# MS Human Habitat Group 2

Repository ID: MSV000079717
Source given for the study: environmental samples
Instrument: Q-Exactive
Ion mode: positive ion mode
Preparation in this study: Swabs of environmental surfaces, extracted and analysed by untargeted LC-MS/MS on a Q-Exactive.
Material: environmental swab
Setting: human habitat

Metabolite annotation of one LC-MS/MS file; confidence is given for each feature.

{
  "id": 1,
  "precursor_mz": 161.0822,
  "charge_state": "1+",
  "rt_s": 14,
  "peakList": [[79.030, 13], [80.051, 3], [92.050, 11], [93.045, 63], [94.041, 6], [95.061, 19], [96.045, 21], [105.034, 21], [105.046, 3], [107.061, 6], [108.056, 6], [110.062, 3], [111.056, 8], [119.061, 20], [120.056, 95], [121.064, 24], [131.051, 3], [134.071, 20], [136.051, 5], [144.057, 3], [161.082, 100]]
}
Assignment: The ion is C8H9N4+.
Fragment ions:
  161.082 C8H9N4+ (precursor)
  134.071 C7H8N3+ loss of HCN
  121.064 C6H7N3+•
  120.056 C6H6N3+ loss of C2H3N
  119.061 C7H7N2+ loss of CH2N2
  108.056 C5H6N3+ loss of C3H3N
  107.061 C6H7N2+ loss of C2H2N2
  95.061 C5H7N2+ loss of C3H2N2
  94.041 C4H4N3+ loss of C4H5N
  93.045 C5H5N2+ loss of C3H4N2
  92.050 C6H6N+ loss of C2H3N3
  79.030 C4H3N2+ loss of C4H6N2

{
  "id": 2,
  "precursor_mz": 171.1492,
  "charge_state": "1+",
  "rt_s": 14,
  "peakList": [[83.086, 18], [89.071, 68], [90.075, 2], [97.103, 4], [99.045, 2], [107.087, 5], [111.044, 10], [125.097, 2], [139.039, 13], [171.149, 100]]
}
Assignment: C9H19N2O+; most likely C9H18N2O as [M+H]+. No structure assigned.
Fragment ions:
  171.149 C9H19N2O+ (precursor)
  89.071 C3H9N2O+ loss of C6H10
  83.086 C6H11+ loss of C3H8N2O
Candidates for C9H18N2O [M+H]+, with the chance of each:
  3-Cyclohexyl-1,1-dimethylurea, CN(C)C(=O)NC1CCCCC1 (0.25)
  1-Cyclohexyl-3-ethylurea, CCNC(=O)NC1CCCCC1 (0.05)
  something else (0.70)

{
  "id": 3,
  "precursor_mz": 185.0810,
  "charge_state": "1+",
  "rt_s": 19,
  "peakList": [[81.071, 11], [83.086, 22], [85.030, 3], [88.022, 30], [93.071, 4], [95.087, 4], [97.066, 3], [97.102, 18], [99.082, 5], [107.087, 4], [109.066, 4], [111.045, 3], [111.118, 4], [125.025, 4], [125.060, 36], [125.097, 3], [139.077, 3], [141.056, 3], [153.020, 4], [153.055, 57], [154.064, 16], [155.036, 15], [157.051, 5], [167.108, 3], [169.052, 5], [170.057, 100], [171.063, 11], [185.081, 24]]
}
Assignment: C9H13O4+; most likely C9H12O4 as [M+H]+. No structure assigned. Class: Phenols.
Fragment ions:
  185.081 C9H13O4+ (precursor)
  170.057 C8H10O4+•
  153.055 C8H9O3+ loss of CH4O
  125.060 C7H9O2+ loss of C2H4O2
  97.102 C7H13+ loss of C2O4
  83.086 C6H11+ loss of C3H2O4

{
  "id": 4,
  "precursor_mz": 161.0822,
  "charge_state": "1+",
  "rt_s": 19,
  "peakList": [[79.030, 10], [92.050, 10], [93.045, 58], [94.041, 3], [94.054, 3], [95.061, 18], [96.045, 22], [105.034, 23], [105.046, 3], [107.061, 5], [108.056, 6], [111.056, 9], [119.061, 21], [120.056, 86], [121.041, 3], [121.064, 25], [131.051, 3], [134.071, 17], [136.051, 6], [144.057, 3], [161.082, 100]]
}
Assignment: The ion is C8H9N4+.
Fragment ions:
  161.082 C8H9N4+ (precursor)
  134.071 C7H8N3+ loss of HCN
  121.064 C6H7N3+•
  120.056 C6H6N3+ loss of C2H3N
  119.061 C7H7N2+ loss of CH2N2
  108.056 C5H6N3+ loss of C3H3N
  107.061 C6H7N2+ loss of C2H2N2
  95.061 C5H7N2+ loss of C3H2N2
  93.045 C5H5N2+ loss of C3H4N2
  92.050 C6H6N+ loss of C2H3N3
  79.030 C4H3N2+ loss of C4H6N2

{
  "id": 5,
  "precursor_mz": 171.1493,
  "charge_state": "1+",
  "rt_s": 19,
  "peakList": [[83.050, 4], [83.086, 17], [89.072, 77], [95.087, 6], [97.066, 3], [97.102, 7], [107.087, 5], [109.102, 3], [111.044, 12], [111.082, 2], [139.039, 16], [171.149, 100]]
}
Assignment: C9H19N2O+; most likely C9H18N2O as [M+H]+. No structure assigned.
Fragment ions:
  171.149 C9H19N2O+ (precursor)
  89.072 C3H9N2O+ loss of C6H10
  83.086 C6H11+ loss of C3H8N2O
Candidates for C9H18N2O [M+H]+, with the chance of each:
  3-Cyclohexyl-1,1-dimethylurea, CN(C)C(=O)NC1CCCCC1 (0.25)
  1-Cyclohexyl-3-ethylurea, CCNC(=O)NC1CCCCC1 (0.05)
  something else (0.70)

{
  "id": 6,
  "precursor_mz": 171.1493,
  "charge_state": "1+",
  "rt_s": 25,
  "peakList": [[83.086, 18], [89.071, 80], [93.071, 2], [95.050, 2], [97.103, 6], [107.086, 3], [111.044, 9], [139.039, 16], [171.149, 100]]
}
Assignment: C9H19N2O+; most likely C9H18N2O as [M+H]+. No structure assigned.
Fragment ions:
  171.149 C9H19N2O+ (precursor)
  89.071 C3H9N2O+ loss of C6H10
  83.086 C6H11+ loss of C3H8N2O
Candidates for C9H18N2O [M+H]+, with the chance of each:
  3-Cyclohexyl-1,1-dimethylurea, CN(C)C(=O)NC1CCCCC1 (0.25)
  1-Cyclohexyl-3-ethylurea, CCNC(=O)NC1CCCCC1 (0.05)
  something else (0.70)

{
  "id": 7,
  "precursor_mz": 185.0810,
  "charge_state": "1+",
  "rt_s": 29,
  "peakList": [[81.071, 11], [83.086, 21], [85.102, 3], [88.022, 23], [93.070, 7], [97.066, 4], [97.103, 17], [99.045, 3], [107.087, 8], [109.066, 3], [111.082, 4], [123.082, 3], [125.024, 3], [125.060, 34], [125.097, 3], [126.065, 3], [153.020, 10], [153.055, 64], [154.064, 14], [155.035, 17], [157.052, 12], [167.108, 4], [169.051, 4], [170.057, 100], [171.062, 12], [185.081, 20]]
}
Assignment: C9H13O4+; most likely C9H12O4 as [M+H]+. No structure assigned. Class: Phenols.
Fragment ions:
  185.081 C9H13O4+ (precursor)
  170.057 C8H10O4+•
  155.035 C7H7O4+ loss of C2H6
  153.055 C8H9O3+ loss of CH4O
  125.060 C7H9O2+ loss of C2H4O2
  107.087 C8H11+ loss of CH2O4
  93.070 C7H9+ loss of C2H4O4
  83.086 C6H11+ loss of C3H2O4

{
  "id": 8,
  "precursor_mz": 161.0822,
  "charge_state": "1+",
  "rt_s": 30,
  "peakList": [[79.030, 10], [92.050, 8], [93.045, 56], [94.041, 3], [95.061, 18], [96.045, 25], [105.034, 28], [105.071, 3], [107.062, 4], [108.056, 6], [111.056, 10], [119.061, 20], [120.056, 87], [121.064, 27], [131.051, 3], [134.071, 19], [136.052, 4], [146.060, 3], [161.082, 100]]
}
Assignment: The ion is C8H9N4+.
Fragment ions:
  161.082 C8H9N4+ (precursor)
  134.071 C7H8N3+ loss of HCN
  121.064 C6H7N3+•
  120.056 C6H6N3+ loss of C2H3N
  119.061 C7H7N2+ loss of CH2N2
  108.056 C5H6N3+ loss of C3H3N
  95.061 C5H7N2+ loss of C3H2N2
  93.045 C5H5N2+ loss of C3H4N2
  92.050 C6H6N+ loss of C2H3N3
  79.030 C4H3N2+ loss of C4H6N2

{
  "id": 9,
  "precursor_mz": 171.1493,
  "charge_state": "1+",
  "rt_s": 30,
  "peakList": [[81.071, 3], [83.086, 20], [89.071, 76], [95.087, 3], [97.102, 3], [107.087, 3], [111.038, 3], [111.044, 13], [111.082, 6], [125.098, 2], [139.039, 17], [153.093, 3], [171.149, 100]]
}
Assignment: C9H19N2O+; most likely C9H18N2O as [M+H]+. No structure assigned.
Fragment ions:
  171.149 C9H19N2O+ (precursor)
  97.102 C7H13+ loss of C2H6N2O
  89.071 C3H9N2O+ loss of C6H10
  83.086 C6H11+ loss of C3H8N2O
Candidates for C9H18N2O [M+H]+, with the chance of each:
  3-Cyclohexyl-1,1-dimethylurea, CN(C)C(=O)NC1CCCCC1 (0.25)
  1-Cyclohexyl-3-ethylurea, CCNC(=O)NC1CCCCC1 (0.05)
  something else (0.70)

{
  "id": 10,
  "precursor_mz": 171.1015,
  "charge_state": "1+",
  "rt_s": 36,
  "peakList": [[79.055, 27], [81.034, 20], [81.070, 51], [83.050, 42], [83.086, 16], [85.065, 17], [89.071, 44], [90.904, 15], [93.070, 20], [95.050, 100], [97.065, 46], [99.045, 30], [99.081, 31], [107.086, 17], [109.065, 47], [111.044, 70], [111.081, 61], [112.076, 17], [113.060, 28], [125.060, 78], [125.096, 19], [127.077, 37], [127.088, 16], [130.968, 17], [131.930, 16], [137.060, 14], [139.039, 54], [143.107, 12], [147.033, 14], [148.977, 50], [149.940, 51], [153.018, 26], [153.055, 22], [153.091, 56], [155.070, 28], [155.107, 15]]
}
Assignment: Level 4: C9H15O3+.
Fragment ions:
  155.070 C8H11O3+ loss of CH4
  153.091 C9H13O2+ loss of H2O
  143.107 C8H15O2+ loss of CO
  137.060 C8H9O2+ loss of CH6O
  125.060 C7H9O2+ loss of C2H6O
  113.060 C6H9O2+ loss of C3H6O
  111.081 C7H11O+ loss of C2H4O2
  111.044 C6H7O2+ loss of C3H8O
  109.065 C7H9O+ loss of C2H6O2
  107.086 C8H11+ loss of CH2O2 + H2O
  99.081 C6H11O+ loss of C3H4O2
  99.045 C5H7O2+ loss of C4H8O
  97.065 C6H9O+ loss of C3H6O2
  95.050 C6H7O+ loss of C3H8O2
  93.070 C7H9+ loss of C2H6O3
  85.065 C5H9O+ loss of C4H6O2
  83.086 C6H11+ loss of C3H4O3
  83.050 C5H7O+ loss of C4H8O2
  81.070 C6H9+ loss of C3H6O3
  81.034 C5H5O+ loss of C4H10O2
  79.055 C6H7+ loss of C3H8O3

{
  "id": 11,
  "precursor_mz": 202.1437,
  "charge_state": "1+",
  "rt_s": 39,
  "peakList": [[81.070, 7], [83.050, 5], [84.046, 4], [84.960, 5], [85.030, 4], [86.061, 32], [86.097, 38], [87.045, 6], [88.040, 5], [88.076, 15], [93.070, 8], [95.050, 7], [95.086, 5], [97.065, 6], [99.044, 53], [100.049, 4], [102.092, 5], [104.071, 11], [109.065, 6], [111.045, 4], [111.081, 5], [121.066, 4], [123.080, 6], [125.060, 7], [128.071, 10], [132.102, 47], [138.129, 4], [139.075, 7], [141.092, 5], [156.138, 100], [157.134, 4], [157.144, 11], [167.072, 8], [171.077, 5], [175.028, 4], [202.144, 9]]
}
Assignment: C10H20NO3+; most likely C10H19NO3 as [M+H]+. No structure assigned.
Fragment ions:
  202.144 C10H20NO3+ (precursor)
  156.138 C9H18NO+ loss of CH2O2
  141.092 C8H13O2+ loss of C2H7NO
  139.075 C8H11O2+ loss of C2H9NO
  132.102 C6H14NO2+ loss of C4H6O
  128.071 C6H10NO2+ loss of C4H10O
  125.060 C7H9O2+ loss of C3H11NO
  111.081 C7H11O+ loss of C3H9NO2
  109.065 C7H9O+ loss of C3H11NO2
  104.071 C4H10NO2+ loss of C6H10O
  102.092 C5H12NO+ loss of C5H8O2
  99.044 C5H7O2+ loss of C5H13NO
  97.065 C6H9O+ loss of C4H11NO2
  95.086 C7H11+ loss of C3H9NO3
  95.050 C6H7O+ loss of C4H13NO2
  93.070 C7H9+ loss of C3H11NO3
  88.076 C4H10NO+ loss of C6H10O2
  88.040 C3H6NO2+ loss of C7H14O
  87.045 C4H7O2+ loss of C6H13NO
  86.097 C5H12N+ loss of C5H8O3
  86.061 C4H8NO+ loss of C6H12O2
  83.050 C5H7O+ loss of C5H13NO2
  81.070 C6H9+ loss of C4H11NO3

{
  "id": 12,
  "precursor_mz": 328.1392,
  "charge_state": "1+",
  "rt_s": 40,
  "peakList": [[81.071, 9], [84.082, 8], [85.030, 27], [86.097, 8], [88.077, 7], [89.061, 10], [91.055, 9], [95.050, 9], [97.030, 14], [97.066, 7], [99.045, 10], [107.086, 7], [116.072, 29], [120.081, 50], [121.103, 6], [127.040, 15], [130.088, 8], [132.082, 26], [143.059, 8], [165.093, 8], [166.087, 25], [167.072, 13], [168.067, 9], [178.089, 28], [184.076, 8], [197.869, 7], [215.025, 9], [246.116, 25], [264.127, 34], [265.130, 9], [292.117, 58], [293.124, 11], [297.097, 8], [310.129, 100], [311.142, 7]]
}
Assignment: C15H22NO7+; most likely C15H21NO7 as [M+H]+. No structure assigned. Class: Carboxylic acids and derivatives.
Fragment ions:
  310.129 C15H20NO6+ loss of H2O
  297.097 C14H17O7+ loss of CH5N
  292.117 C15H18NO5+ loss of 2 H2O
  184.076 C12H10NO+ loss of C3H12O6
  168.067 C8H10NO3+ loss of C7H12O4
  166.087 C9H12NO2+ loss of C6H10O5
  120.081 C8H10N+
  107.086 C8H11+
  95.050 C6H7O+
  91.055 C7H7+
  89.061 C4H9O2+
  88.077 C4H10NO+
  86.097 C5H12N+
  84.082 C5H10N+
Candidates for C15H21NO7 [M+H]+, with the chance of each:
  O=CC(NC(Cc1ccccc1)C(=O)O)C(O)C(O)C(O)CO (0.14)
  something else (0.86)
